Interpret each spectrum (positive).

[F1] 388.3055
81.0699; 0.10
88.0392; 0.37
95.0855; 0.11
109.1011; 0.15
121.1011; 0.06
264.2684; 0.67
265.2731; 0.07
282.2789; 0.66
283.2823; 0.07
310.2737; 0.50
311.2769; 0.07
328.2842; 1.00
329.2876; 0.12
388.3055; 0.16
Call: Likely formula C21H41NO5 ([M+H]+, ion C21H42NO5+). Retention time: 341 s.
Peak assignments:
81.0699 C6H9+
88.0392 C3H6NO2+
95.0855 C7H11+
109.1011 C8H13+
264.2684 C18H34N+
282.2789 C18H36NO+
310.2737 C19H36NO2+
328.2842 C19H38NO3+
388.3055 C21H42NO5+ precursor

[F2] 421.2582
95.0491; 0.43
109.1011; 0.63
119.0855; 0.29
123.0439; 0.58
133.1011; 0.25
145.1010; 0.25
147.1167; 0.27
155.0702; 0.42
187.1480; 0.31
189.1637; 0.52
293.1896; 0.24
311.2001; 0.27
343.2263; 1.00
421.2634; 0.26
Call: Tentative composition C24H37O6+. Retention time: 321 s.
Peak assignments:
95.0491 C6H7O+
109.1011 C8H13+
119.0855 C9H11+
123.0439 C7H7O2+
133.1011 C10H13+
145.1010 C11H13+
147.1167 C11H15+
155.0702 C8H11O3+
187.1480 C14H19+
189.1637 C14H21+
293.1896 C21H25O+
311.2001 C21H27O2+
343.2263 C22H31O3+

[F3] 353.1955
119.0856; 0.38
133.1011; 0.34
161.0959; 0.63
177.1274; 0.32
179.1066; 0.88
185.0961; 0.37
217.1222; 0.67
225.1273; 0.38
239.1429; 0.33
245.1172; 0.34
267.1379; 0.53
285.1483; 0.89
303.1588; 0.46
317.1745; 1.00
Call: The ion is C19H29O6+. Retention time: 281 s.
Peak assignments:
119.0856 C9H11+
133.1011 C10H13+
161.0959 C11H13O+
177.1274 C12H17O+
179.1066 C11H15O2+
185.0961 C13H13O+
217.1222 C14H17O2+
225.1273 C16H17O+
239.1429 C17H19O+
267.1379 C18H19O2+
285.1483 C18H21O3+
303.1588 C18H23O4+
317.1745 C19H25O4+

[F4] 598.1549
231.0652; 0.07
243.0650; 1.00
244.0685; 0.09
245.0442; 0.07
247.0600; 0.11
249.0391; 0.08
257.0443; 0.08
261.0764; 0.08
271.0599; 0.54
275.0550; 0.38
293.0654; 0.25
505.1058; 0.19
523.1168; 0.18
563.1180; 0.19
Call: Likely formula C29H24O13 ([M+NH4]+, ion C29H28NO13+). Retention time: 295 s.
Peak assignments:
231.0652 C13H11O4+
243.0650 C14H11O4+
245.0442 C13H9O5+
247.0600 C13H11O5+
249.0391 C12H9O6+
257.0443 C14H9O5+
261.0764 C14H13O5+
271.0599 C15H11O5+
275.0550 C14H11O6+
293.0654 C14H13O7+
563.1180 C29H23O12+

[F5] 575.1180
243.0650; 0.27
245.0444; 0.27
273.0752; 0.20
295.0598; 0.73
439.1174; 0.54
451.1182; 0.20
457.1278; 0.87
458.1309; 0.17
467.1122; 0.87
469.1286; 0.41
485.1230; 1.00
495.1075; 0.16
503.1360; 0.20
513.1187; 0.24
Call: Likely formula C30H22O12 ([M+H]+, ion C30H23O12+). Retention time: 276 s.
Peak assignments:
243.0650 C14H11O4+
245.0444 C13H9O5+
273.0752 C15H13O5+
295.0598 C17H11O5+
439.1174 C27H19O6+
451.1182 C28H19O6+
457.1278 C27H21O7+
467.1122 C28H19O7+
469.1286 C28H21O7+
485.1230 C28H21O8+
495.1075 C29H19O8+
513.1187 C29H21O9+

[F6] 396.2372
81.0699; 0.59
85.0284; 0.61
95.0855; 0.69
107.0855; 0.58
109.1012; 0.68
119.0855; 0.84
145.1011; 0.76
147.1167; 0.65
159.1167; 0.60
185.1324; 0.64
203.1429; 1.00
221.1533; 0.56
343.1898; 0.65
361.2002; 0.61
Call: Likely formula C21H30O6 ([M+NH4]+, ion C21H34NO6+). Retention time: 307 s.
Peak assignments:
81.0699 C6H9+
85.0284 C4H5O2+
95.0855 C7H11+
107.0855 C8H11+
109.1012 C8H13+
119.0855 C9H11+
145.1011 C11H13+
147.1167 C11H15+
159.1167 C12H15+
185.1324 C14H17+
203.1429 C14H19O+
221.1533 C14H21O2+
343.1898 C21H27O4+
361.2002 C21H29O5+

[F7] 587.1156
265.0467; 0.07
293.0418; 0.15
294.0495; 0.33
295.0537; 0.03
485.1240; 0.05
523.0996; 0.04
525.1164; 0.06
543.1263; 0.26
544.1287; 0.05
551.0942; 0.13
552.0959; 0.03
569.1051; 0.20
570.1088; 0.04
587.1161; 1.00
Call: Likely formula C29H24O12 ([M+Na]+, ion C29H24NaO12+). Retention time: 306 s.
Peak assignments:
265.0467 C14H10NaO4+
293.0418 C15H10NaO5+
294.0495 C15H11NaO5+•
485.1240 C28H21O8+
523.0996 C28H20NaO9+
525.1164 C28H22NaO9+
543.1263 C28H24NaO10+
569.1051 C29H22NaO11+
587.1161 C29H24NaO12+ precursor

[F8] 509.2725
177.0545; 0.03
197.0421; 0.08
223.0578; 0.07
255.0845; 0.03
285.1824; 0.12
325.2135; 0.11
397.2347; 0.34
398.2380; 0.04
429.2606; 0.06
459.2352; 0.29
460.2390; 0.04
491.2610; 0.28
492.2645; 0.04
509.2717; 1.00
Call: Likely formula C25H42O9 ([M+Na]+, ion C25H42NaO9+). Retention time: 314 s.
Peak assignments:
177.0545 C10H9O3+
197.0421 C7H10NaO5+
223.0578 C9H12NaO5+
255.0845 C10H16NaO6+
285.1824 C17H26NaO2+
325.2135 C20H30NaO2+
429.2606 C24H38NaO5+
491.2610 C25H40NaO8+
509.2717 C25H42NaO9+ precursor

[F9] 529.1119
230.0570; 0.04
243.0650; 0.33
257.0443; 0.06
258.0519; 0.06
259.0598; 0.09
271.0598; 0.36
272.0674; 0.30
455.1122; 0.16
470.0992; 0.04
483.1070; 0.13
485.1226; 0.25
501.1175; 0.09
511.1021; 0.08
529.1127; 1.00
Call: The ion is C29H21O10+. Retention time: 349 s.
Peak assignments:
230.0570 C13H10O4+•
243.0650 C14H11O4+
257.0443 C14H9O5+
258.0519 C14H10O5+•
259.0598 C14H11O5+
271.0598 C15H11O5+
272.0674 C15H12O5+•
455.1122 C27H19O7+
470.0992 C27H18O8+•
483.1070 C28H19O8+
485.1226 C28H21O8+
501.1175 C28H21O9+
511.1021 C29H19O9+
529.1127 C29H21O10+ precursor

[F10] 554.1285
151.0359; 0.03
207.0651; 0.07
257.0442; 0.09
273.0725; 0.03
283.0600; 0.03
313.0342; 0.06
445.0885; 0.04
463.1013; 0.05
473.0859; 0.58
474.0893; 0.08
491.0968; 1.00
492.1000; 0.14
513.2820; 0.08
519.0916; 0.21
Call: Likely formula C27H20O12 ([M+NH4]+, ion C27H24NO12+). Retention time: 293 s.
Peak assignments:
207.0651 C11H11O4+
257.0442 C14H9O5+
313.0342 C16H9O7+
463.1013 C25H19O9+
473.0859 C26H17O9+
491.0968 C26H19O10+
519.0916 C27H19O11+

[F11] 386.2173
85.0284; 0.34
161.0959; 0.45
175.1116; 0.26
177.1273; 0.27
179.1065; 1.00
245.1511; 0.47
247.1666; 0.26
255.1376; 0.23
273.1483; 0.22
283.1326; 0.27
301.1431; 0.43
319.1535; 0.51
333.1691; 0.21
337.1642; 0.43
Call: Likely formula C19H28O7 ([M+NH4]+, ion C19H32NO7+). Retention time: 257 s.
Peak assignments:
85.0284 C4H5O2+
161.0959 C11H13O+
175.1116 C12H15O+
177.1273 C12H17O+
179.1065 C11H15O2+
255.1376 C17H19O2+
273.1483 C17H21O3+
283.1326 C18H19O3+
301.1431 C18H21O4+
319.1535 C18H23O5+
333.1691 C19H25O5+
337.1642 C18H25O6+

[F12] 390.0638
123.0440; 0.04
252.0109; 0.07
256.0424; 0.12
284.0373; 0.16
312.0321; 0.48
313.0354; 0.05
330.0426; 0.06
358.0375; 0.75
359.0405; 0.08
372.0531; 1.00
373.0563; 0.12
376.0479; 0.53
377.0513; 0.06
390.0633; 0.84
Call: Likely formula C18H15NO7S ([M+H]+, ion C18H16NO7S+). Retention time: 302 s.
Peak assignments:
256.0424 C14H10NO2S+
284.0373 C15H10NO3S+
312.0321 C16H10NO4S+
330.0426 C16H12NO5S+
358.0375 C17H12NO6S+
372.0531 C18H14NO6S+
376.0479 C17H14NO7S+
390.0633 C18H16NO7S+ precursor

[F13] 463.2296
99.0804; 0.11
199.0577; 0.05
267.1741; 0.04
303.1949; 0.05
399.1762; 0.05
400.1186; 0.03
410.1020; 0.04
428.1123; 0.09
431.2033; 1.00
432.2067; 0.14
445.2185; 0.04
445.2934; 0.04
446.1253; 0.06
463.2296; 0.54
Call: Likely formula C23H36O8 ([M+Na]+, ion C23H36NaO8+). Retention time: 325 s.
Peak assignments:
99.0804 C6H11O+
199.0577 C7H12NaO5+
303.1949 C19H27O3+
431.2033 C22H32NaO7+
445.2185 C23H34NaO7+
463.2296 C23H36NaO8+ precursor

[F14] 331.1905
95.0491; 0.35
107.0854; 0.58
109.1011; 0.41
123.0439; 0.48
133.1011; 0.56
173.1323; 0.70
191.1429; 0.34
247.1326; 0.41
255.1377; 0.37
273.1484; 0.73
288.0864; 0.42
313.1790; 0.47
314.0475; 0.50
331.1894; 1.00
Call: The ion is C20H27O4+. Retention time: 297 s.
Peak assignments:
95.0491 C6H7O+
107.0854 C8H11+
109.1011 C8H13+
123.0439 C7H7O2+
133.1011 C10H13+
173.1323 C13H17+
191.1429 C13H19O+
247.1326 C15H19O3+
255.1377 C17H19O2+
273.1484 C17H21O3+
313.1790 C20H25O3+
331.1894 C20H27O4+ precursor

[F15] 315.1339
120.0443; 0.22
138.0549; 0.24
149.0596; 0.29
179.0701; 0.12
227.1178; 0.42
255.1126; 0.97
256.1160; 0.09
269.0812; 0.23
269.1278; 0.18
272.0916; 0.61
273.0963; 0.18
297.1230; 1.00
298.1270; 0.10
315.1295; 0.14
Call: Likely formula C17H18N2O4 ([M+H]+, ion C17H19N2O4+). Retention time: 254 s.
Peak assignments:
120.0443 C7H6NO+
138.0549 C7H8NO2+
149.0596 C9H9O2+
179.0701 C10H11O3+
227.1178 C14H15N2O+
255.1126 C15H15N2O2+
269.0812 C16H13O4+
269.1278 C16H17N2O2+
272.0916 C15H14NO4+
297.1230 C17H17N2O3+

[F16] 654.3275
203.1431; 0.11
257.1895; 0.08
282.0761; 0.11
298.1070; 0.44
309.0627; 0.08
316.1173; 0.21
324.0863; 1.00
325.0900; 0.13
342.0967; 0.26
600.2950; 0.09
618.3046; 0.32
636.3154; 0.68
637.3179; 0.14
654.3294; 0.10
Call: Likely formula C36H47NO10 ([M+H]+, ion C36H48NO10+). Class: Naphthalenes. Retention time: 329 s.
Peak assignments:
203.1431 C14H19O+
257.1895 C18H25O+
282.0761 C16H12NO4+
298.1070 C17H16NO4+
316.1173 C17H18NO5+
324.0863 C18H14NO5+
342.0967 C18H16NO6+
600.2950 C36H42NO7+
618.3046 C36H44NO8+
636.3154 C36H46NO9+
654.3294 C36H48NO10+ precursor

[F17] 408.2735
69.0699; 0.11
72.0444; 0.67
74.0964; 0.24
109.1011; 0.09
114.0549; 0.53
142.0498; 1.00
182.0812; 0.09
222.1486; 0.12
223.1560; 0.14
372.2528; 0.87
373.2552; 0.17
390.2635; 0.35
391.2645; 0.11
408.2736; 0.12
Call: The ion is C23H38NO5+. Retention time: 286 s.
Peak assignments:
69.0699 C5H9+
72.0444 C3H6NO+
74.0964 C4H12N+
109.1011 C8H13+
114.0549 C5H8NO2+
142.0498 C6H8NO3+
182.0812 C9H12NO3+
222.1486 C13H20NO2+
223.1560 C13H21NO2+•
372.2528 C23H34NO3+
390.2635 C23H36NO4+
408.2736 C23H38NO5+ precursor

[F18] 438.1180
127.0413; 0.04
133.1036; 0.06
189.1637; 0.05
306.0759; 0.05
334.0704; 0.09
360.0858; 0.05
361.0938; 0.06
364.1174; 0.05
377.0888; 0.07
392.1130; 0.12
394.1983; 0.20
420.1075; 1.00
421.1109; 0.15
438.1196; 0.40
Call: Likely formula C23H19NO8 ([M+H]+, ion C23H20NO8+). Retention time: 315 s.
Peak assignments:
306.0759 C18H12NO4+
334.0704 C19H12NO5+
360.0858 C21H14NO5+
364.1174 C21H18NO5+
392.1130 C22H18NO6+
420.1075 C23H18NO7+
438.1196 C23H20NO8+ precursor

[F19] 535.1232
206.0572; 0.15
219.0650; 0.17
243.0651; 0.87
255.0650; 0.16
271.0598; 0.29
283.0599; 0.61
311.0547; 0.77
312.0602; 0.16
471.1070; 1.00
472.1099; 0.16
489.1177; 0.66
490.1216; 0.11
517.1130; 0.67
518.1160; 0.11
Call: Likely formula C28H22O11 ([M+H]+, ion C28H23O11+). Retention time: 310 s.
Candidates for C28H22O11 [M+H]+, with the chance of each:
ustilaginoidin I, Cc1cc(=O)c2c(O)c3c(cc2o1)C(c1c(O)cc(O)c2c(O)c4c(cc12)OC(CO)CC4=O)C(O)=CC3O: 0.19
none of these: 0.81
Peak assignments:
206.0572 C11H10O4+•
219.0650 C12H11O4+
243.0651 C14H11O4+
255.0650 C15H11O4+
271.0598 C15H11O5+
283.0599 C16H11O5+
311.0547 C17H11O6+
471.1070 C27H19O8+
489.1177 C27H21O9+
517.1130 C28H21O10+

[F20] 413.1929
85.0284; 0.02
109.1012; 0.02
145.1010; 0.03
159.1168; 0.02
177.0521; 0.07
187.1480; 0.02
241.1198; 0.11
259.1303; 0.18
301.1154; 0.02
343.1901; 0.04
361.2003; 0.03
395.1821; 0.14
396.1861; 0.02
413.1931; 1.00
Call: Likely formula C22H30O6 ([M+Na]+, ion C22H30NaO6+). Retention time: 252 s.
Peak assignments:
85.0284 C4H5O2+
109.1012 C8H13+
145.1010 C11H13+
159.1168 C12H15+
177.0521 C8H10NaO3+
187.1480 C14H19+
241.1198 C14H18NaO2+
259.1303 C14H20NaO3+
343.1901 C21H27O4+
361.2003 C21H29O5+
395.1821 C22H28NaO5+
413.1931 C22H30NaO6+ precursor

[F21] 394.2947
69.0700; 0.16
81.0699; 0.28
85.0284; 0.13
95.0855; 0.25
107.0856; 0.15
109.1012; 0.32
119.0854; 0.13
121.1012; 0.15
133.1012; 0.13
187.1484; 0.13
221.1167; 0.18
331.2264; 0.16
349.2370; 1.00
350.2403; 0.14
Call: Tentative composition C23H40NO4+. Retention time: 332 s.
Peak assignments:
69.0700 C5H9+
81.0699 C6H9+
85.0284 C4H5O2+
95.0855 C7H11+
107.0856 C8H11+
109.1012 C8H13+
119.0854 C9H11+
133.1012 C10H13+
187.1484 C14H19+
221.1167 C13H17O3+
331.2264 C21H31O3+
349.2370 C21H33O4+

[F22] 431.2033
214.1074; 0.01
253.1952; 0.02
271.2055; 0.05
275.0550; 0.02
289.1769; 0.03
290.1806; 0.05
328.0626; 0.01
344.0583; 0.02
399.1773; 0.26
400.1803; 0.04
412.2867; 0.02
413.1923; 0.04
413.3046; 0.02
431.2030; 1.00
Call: The ion is C22H32NaO7+. Retention time: 303 s.
Peak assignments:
253.1952 C19H25+
271.2055 C19H27O+
289.1769 C16H26NaO3+
399.1773 C21H28NaO6+
413.1923 C22H30NaO6+
431.2030 C22H32NaO7+ precursor

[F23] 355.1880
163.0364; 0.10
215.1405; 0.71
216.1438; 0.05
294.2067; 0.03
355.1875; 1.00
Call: Likely formula C20H28O4 ([M+Na]+, ion C20H28NaO4+). Retention time: 314 s.
Peak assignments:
163.0364 C7H8NaO3+
215.1405 C13H20NaO+
355.1875 C20H28NaO4+ precursor

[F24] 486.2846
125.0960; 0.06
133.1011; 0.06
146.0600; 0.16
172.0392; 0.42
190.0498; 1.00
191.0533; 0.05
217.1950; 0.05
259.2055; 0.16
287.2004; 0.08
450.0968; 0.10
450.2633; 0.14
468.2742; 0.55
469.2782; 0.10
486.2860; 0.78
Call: Tentative composition C28H40NO6+. Retention time: 348 s.
Peak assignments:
125.0960 C8H13O+
133.1011 C10H13+
146.0600 C9H8NO+
172.0392 C10H6NO2+
190.0498 C10H8NO3+
217.1950 C16H25+
259.2055 C18H27O+
287.2004 C19H27O2+
450.2633 C28H36NO4+
468.2742 C28H38NO5+
486.2860 C28H40NO6+ precursor

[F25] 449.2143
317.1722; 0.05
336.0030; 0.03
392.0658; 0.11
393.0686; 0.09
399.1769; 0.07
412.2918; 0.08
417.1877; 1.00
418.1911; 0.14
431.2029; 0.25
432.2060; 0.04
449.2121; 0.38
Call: Likely formula C22H34O8 ([M+Na]+, ion C22H34NaO8+). Retention time: 299 s.
Peak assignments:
317.1722 C17H26NaO4+
417.1877 C21H30NaO7+
431.2029 C22H32NaO7+
449.2121 C22H34NaO8+ precursor

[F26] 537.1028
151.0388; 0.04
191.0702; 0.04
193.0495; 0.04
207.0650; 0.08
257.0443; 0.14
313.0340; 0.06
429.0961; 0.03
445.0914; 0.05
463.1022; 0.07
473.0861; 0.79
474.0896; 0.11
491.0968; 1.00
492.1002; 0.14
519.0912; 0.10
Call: Likely formula C27H20O12 ([M+H]+, ion C27H21O12+). Retention time: 294 s.
Peak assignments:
151.0388 C8H7O3+
193.0495 C10H9O4+
207.0650 C11H11O4+
257.0443 C14H9O5+
313.0340 C16H9O7+
445.0914 C25H17O8+
463.1022 C25H19O9+
473.0861 C26H17O9+
491.0968 C26H19O10+
519.0912 C27H19O11+

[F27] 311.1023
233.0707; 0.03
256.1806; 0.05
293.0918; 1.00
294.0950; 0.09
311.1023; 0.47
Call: Likely formula C17H14N2O4 ([M+H]+, ion C17H15N2O4+). Retention time: 277 s.
Candidates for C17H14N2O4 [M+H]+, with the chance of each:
COc1cc(C=Cc2nc3c(C(=O)O)cccc3[nH]2)ccc1O: 0.41
none of these: 0.59
Peak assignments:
293.0918 C17H13N2O3+
311.1023 C17H15N2O4+ precursor

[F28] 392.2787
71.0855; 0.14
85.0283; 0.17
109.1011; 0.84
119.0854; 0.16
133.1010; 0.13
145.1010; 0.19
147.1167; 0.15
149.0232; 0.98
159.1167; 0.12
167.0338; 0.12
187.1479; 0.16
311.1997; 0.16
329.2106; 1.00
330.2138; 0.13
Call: Likely formula C23H34O4 ([M+NH4]+, ion C23H38NO4+). Class: Prenol lipids. Retention time: 313 s.
Peak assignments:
71.0855 C5H11+
85.0283 C4H5O2+
109.1011 C8H13+
119.0854 C9H11+
133.1010 C10H13+
145.1010 C11H13+
147.1167 C11H15+
149.0232 C8H5O3+
159.1167 C12H15+
167.0338 C8H7O4+
187.1479 C14H19+
311.1997 C21H27O2+
329.2106 C21H29O3+

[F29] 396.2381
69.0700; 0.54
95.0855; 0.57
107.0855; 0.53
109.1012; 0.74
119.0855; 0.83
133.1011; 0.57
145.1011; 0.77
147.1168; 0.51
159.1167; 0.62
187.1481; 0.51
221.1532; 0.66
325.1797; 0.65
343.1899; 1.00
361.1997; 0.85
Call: Likely formula C21H30O6 ([M+NH4]+, ion C21H34NO6+). Retention time: 282 s.
Peak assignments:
69.0700 C5H9+
95.0855 C7H11+
107.0855 C8H11+
109.1012 C8H13+
119.0855 C9H11+
133.1011 C10H13+
145.1011 C11H13+
147.1168 C11H15+
159.1167 C12H15+
187.1481 C14H19+
221.1532 C14H21O2+
325.1797 C21H25O3+
343.1899 C21H27O4+
361.1997 C21H29O5+

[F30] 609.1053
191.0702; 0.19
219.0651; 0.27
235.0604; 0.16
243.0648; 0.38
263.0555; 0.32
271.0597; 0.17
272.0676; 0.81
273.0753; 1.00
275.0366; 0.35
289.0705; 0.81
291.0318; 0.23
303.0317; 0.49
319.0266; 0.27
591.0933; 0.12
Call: Likely formula C30H24O12S ([M+H]+, ion C30H25O12S+). Retention time: 310 s.
Peak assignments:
191.0702 C11H11O3+
219.0651 C12H11O4+
235.0604 C12H11O5+
243.0648 C14H11O4+
263.0555 C13H11O6+
271.0597 C15H11O5+
272.0676 C15H12O5+•
273.0753 C15H13O5+
275.0366 C14H11O4S+
289.0705 C15H13O6+
291.0318 C14H11O5S+
303.0317 C15H11O5S+
319.0266 C15H11O6S+
591.0933 C30H23O11S+

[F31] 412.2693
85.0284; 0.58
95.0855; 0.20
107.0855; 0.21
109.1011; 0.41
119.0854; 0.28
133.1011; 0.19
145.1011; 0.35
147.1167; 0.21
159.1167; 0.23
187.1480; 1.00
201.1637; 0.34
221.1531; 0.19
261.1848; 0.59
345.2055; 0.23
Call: Likely formula C22H34O6 ([M+NH4]+, ion C22H38NO6+). Retention time: 310 s.
Peak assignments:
85.0284 C4H5O2+
95.0855 C7H11+
107.0855 C8H11+
109.1011 C8H13+
119.0854 C9H11+
133.1011 C10H13+
145.1011 C11H13+
147.1167 C11H15+
159.1167 C12H15+
187.1480 C14H19+
201.1637 C15H21+
221.1531 C14H21O2+
261.1848 C17H25O2+
345.2055 C21H29O4+

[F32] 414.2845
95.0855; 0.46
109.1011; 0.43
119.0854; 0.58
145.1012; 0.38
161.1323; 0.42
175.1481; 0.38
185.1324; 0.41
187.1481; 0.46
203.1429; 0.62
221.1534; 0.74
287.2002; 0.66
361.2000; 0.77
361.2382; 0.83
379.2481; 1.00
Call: The ion is C22H40NO6+. Retention time: 303 s.
Peak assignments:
95.0855 C7H11+
109.1011 C8H13+
119.0854 C9H11+
145.1012 C11H13+
161.1323 C12H17+
175.1481 C13H19+
185.1324 C14H17+
187.1481 C14H19+
203.1429 C14H19O+
221.1534 C14H21O2+
287.2002 C19H27O2+
361.2382 C22H33O4+
379.2481 C22H35O5+

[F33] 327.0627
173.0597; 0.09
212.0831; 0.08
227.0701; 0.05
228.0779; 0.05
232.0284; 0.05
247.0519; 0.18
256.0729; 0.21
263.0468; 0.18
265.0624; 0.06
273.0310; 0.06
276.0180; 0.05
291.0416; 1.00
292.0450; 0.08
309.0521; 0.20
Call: Likely formula C15H15ClO6 ([M+H]+, ion C15H16ClO6+). Retention time: 259 s.
Peak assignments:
173.0597 C11H9O2+
227.0701 C14H11O3+
247.0519 C14H12ClO2+
256.0729 C15H12O4+•
263.0468 C14H12ClO3+
265.0624 C14H14ClO3+
273.0310 C15H10ClO3+
291.0416 C15H12ClO4+
309.0521 C15H14ClO5+

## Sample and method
Source: Alternaria
Mass spectrometer: Q Exactive
This injection: method: C18 reverse phase, positive ESI, Q Exactive; extract: ethyl acetate; time: 3 weeks; material: fungal culture extract
Title: Chemical and Genetic Fungal Diversity
